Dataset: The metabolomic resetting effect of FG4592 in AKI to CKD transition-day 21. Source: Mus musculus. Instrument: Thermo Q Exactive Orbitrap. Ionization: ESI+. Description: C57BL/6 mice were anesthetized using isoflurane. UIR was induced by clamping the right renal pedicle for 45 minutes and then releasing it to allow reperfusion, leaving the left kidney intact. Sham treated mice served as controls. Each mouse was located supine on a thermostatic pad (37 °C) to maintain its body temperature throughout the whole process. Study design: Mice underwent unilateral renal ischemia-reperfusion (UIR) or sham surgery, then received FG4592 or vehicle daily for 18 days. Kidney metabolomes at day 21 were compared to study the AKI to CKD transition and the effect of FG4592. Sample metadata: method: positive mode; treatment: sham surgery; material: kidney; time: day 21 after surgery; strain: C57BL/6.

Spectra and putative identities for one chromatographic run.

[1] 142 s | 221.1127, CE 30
[58.0659, 7] <C3H8N+ loss of C5H9NO5>
[102.0550, 5] <C4H8NO2+ loss of C4H9NO3>
[104.1073, 100] <C5H14NO+ loss of C3H3NO4>
[116.0710, 4] <C5H10NO2+ loss of C3H7NO3>
[119.0491, 6]
[132.0654, 4] <C5H10NO3+ loss of C3H7NO2>
[144.0652, 6] <C6H10NO3+ loss of C2H7NO2>
[162.0760, 20] <C6H12NO4+ loss of C2H5NO>
[178.1231, 9]
[197.9918, 5]
[203.1025, 65] <C8H15N2O4+ loss of H2O>
ID: C8H17N2O5+; most likely C8H16N2O5 as [M+H]+. No structure assigned. Estimated probability 0.85.
Ranked candidates for C8H16N2O5 [M+H]+: 5-amino-2-(2,3-dihydroxypropylamino)-5-oxopentanoic acid, NC(=O)CCC(NCC(O)CO)C(=O)O 0.08; CC(NC(CCC(N)=O)C(=O)O)C(O)O 0.06; none of these 0.86

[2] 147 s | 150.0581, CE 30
[56.0502, 61] <C3H6N+ loss of C2H6O2S>
[61.0113, 19] <C2H5S+ loss of C3H7NO2>
[74.0605, 5] <C3H8NO+ loss of C2H4OS>
[87.0267, 6] <C4H7S+ loss of CH5NO2>
[102.0552, 23] <C4H8NO2+ loss of CH4S>
[104.0531, 100] <C4H10NS+ loss of CH2O2>
[121.0285, 13]
[133.0317, 64] <C5H9O2S+ loss of NH3>
[150.0579, 15] <C5H12NO2S+ precursor>
ID: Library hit: Methionine; C5H11NO2S; [M+H]+; CSCCC(N)C(=O)O.

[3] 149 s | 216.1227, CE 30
[98.0967, 9] <C6H12N+ loss of C4H6O4>
[99.1046, 13]
[216.1229, 100] <C10H18NO4+ precursor>
ID: Ion formula C10H18NO4+; adduct and structure open. Estimated probability 0.99.
